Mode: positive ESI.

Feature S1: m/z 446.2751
79.0544:0.04 C6H7+ | 83.0493:0.05 C5H7O+ | 85.0650:0.06 C5H9O+ | 95.0491:0.05 C6H7O+ | 101.0599:0.10 C5H9O2+ | 107.0857:0.08 C8H11+ | 111.0442:0.25 C6H7O2+ | 113.0598:0.23 C6H9O2+ | 127.0755:0.09 C7H11O2+ | 129.0547:0.21 C6H9O3+ | 147.0654:0.12 C6H11O4+ | 156.1142:0.04 | 179.1067:0.05 C11H15O2+ | 197.1177:0.06 C11H17O3+ | 215.1281:0.59 C11H19O4+ | 283.1912:0.04 C16H27O4+ (loss of C6H13NO4) | 301.2011:0.05 C16H29O5+ (loss of C6H11NO3) | 311.0143:0.26 | 318.2407:0.56 | 365.0616:0.07 | 429.2486:1.00 C22H37O8+ (loss of NH3)
Assignment: The ion is C22H40NO8+. RT 10.4 min.

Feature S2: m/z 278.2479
79.0545:0.17 C6H7+ (loss of C12H25NO) | 81.0701:0.94 C6H9+ (loss of C12H23NO) | 93.0700:0.34 C7H9+ (loss of C11H23NO) | 95.0856:1.00 C7H11+ (loss of C11H21NO) | 107.0857:0.28 C8H11+ (loss of C10H21NO) | 109.1013:0.64 C8H13+ (loss of C10H19NO) | 121.1012:0.35 C9H13+ (loss of C9H19NO) | 123.1168:0.34 C9H15+ (loss of C9H17NO) | 131.0855:0.21 C10H11+ (loss of C8H21NO) | 135.1170:0.37 C10H15+ (loss of C8H17NO) | 137.1324:0.19 C10H17+ (loss of C8H15NO) | 145.1013:0.18 C11H13+ (loss of C7H19NO) | 147.1168:0.18 C11H15+ (loss of C7H17NO) | 149.1327:0.27 C11H17+ (loss of C7H15NO) | 159.1170:0.21 | 163.1485:0.26 C12H19+ (loss of C6H13NO) | 173.1328:0.26 | 177.1640:0.22 C13H21+ (loss of C5H11NO) | 187.1487:0.19 | 243.2109:0.55 C18H27+ (loss of H2O + NH3) | 261.2215:0.93 C18H29O+ (loss of NH3) | 278.2486:0.35 precursor
Assignment: The ion is C18H32NO+. RT 10.4 min.

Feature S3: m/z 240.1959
81.0699:0.04 C6H9+ (loss of C8H17NO2) | 83.0857:0.06 C6H11+ (loss of C8H15NO2) | 86.0966:0.71 C5H12N+ (loss of C9H14O2) | 91.8933:0.04 | 96.0810:0.07 C6H10N+ (loss of C8H16O2) | 97.1014:0.06 C7H13+ (loss of C7H13NO2) | 100.1121:0.39 C6H14N+ (loss of C8H12O2) | 105.0338:0.05 C7H5O+ (loss of C7H21NO) | 106.0369:0.04 | 122.1040:0.05 | 126.1276:0.18 C8H16N+ (loss of C6H10O2) | 158.1542:0.23 C9H20NO+ (loss of C5H6O) | 166.1060:0.04 | 167.1547:0.18 | 198.2210:0.08 | 221.8949:0.04 | 240.1963:1.00 precursor
Assignment: The ion is C14H26NO2+. RT 10.4 min.

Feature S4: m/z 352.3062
85.1014:0.20 C6H13+ | 89.0599:1.00 | 107.0704:0.07 C4H11O3+ | 133.0861:0.47 | 151.0967:0.08 C6H15O4+ | 177.1123:0.10 | 195.1229:0.51 C8H19O5+ (loss of C10H23N) | 229.2163:0.05 | 335.2796:0.53 C18H39O5+ (loss of NH3)
Assignment: Likely formula C18H38O5 ([M+NH4]+, ion C18H42NO5+). Class: Organooxygen compounds. RT 10.5 min.
Chance of each structure for C18H38O5 [M+NH4]+: 0.37 2-[2-[2-(2-decoxyethoxy)ethoxy]ethoxy]ethanol, CCCCCCCCCCOCCOCCOCCOCCO; 0.05 2-[2-[2-[2-(8-methylnonoxy)ethoxy]ethoxy]ethoxy]ethanol, CC(C)CCCCCCCOCCOCCOCCOCCO; 0.58 other

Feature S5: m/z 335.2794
81.0702:0.16 C6H9+ | 82.0733:0.08 | 83.0856:0.08 C6H11+ | 85.1014:0.22 C6H13+ | 89.0599:1.00 | 95.0857:0.13 C7H11+ | 96.0890:0.07 | 97.1014:0.06 C7H13+ | 107.0858:0.06 C8H11+ | 109.1014:0.11 C8H13+ | 110.1047:0.05 | 121.1013:0.06 C9H13+ | 123.1170:0.05 C9H15+ | 133.0861:0.37 | 133.1015:0.05 C10H13+ | 151.0968:0.08 C6H15O4+ (loss of C12H24O) | 177.1127:0.08 | 195.1230:0.30 C8H19O5+ (loss of C10H20) | 246.2300:0.23 | 264.2405:0.24 | 281.2672:0.28 | 335.2802:0.07 precursor
Assignment: Likely formula C18H38O5 ([M+H]+, ion C18H39O5+). Class: Organooxygen compounds. RT 10.5 min.
Chance of each structure for C18H38O5 [M+H]+: 0.30 2-[2-[2-(2-decoxyethoxy)ethoxy]ethoxy]ethanol, CCCCCCCCCCOCCOCCOCCOCCO; 0.07 2-[2-[2-[2-(3-methylnonoxy)ethoxy]ethoxy]ethoxy]ethanol, CCCCCCC(C)CCOCCOCCOCCOCCO; 0.06 2-[2-[2-[2-(8-methylnonoxy)ethoxy]ethoxy]ethoxy]ethanol, CC(C)CCCCCCCOCCOCCOCCOCCO; 0.03 2-[2-[2-[2-(7-methylnonoxy)ethoxy]ethoxy]ethoxy]ethanol, CCC(C)CCCCCCOCCOCCOCCOCCO; 0.54 other

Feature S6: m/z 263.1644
81.0701:0.09 C6H9+ (loss of C10H14O3) | 91.0544:0.24 C7H7+ (loss of C9H16O3) | 93.0700:0.15 C7H9+ (loss of C9H14O3) | 95.0492:0.07 C6H7O+ (loss of C10H16O2) | 95.0856:0.27 C7H11+ (loss of C9H12O3) | 109.1013:1.00 C8H13+ (loss of C8H10O3) | 119.0857:0.41 C9H11+ (loss of C7H12O3) | 137.0963:0.78 C9H13O+ (loss of C7H10O2) | 263.1657:0.04 precursor
Assignment: The ion is C16H23O3+. RT 10.5 min.

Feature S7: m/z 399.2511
83.0857:0.24 C6H11+ | 98.9843:0.17 H4O4P+ | 101.0962:0.25 C6H13O+ from *CCOCCCC | 124.9999:0.06 C2H6O4P+ | 143.0105:0.17 C2H8O5P+ | 199.0731:1.00 C6H16O5P+ | 299.1620:0.41 C12H28O6P+ from *OP(=O)(OCCOCCCC)OCCOCCCC | 399.2510:0.07 precursor
Assignment: Level 2: Tri(butoxyethyl)phosphate | C18H39O7P | [M+H]+ | CCCCOCCOP(=O)(OCCOCCCC)OCCOCCCC. Belongs to Organic acids and derivatives / Organic phosphoric acids and derivatives. RT 10.5 min.

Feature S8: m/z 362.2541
81.0703:0.14 C6H9+ | 83.0494:0.17 C5H7O+ | 83.0857:0.11 C6H11+ | 95.0855:0.18 C7H11+ | 97.0650:0.16 C6H9O+ | 101.0598:0.23 C5H9O2+ | 111.0442:1.00 C6H7O2+ | 111.0806:0.13 C7H11O+ | 115.0756:0.51 C6H11O2+ | 129.0547:0.65 C6H9O3+ | 135.1170:0.32 C10H15+ | 143.0704:0.68 C7H11O3+ | 143.1070:0.10 C8H15O2+ | 147.0653:0.17 C6H11O4+ | 153.1275:0.53 C10H17O+ | 161.0811:0.66 C7H13O4+ | 185.1542:0.35 C11H21O2+ (loss of C7H15NO4) | 281.1744:0.14 C16H25O4+ (loss of C2H11NO2) | 299.1858:0.09 C16H27O5+ (loss of C2H9NO) | 313.2015:0.13 C17H29O5+ (loss of CH7NO) | 331.2119:0.20 C17H31O6+ (loss of CH5N) | 345.2495:0.16
Assignment: Likely formula C18H32O6 ([M+NH4]+, ion C18H36NO6+). Class: Fatty Acyls. RT 10.5 min.

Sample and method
Source given for the study: environmental samples
Mass spectrometer: Q Exactive
Study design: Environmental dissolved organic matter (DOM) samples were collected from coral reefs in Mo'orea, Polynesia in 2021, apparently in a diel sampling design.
Material: reef water dissolved organic matter
Setting: coral reef
Project: Moorea2021 Diel PearlJam Recharge
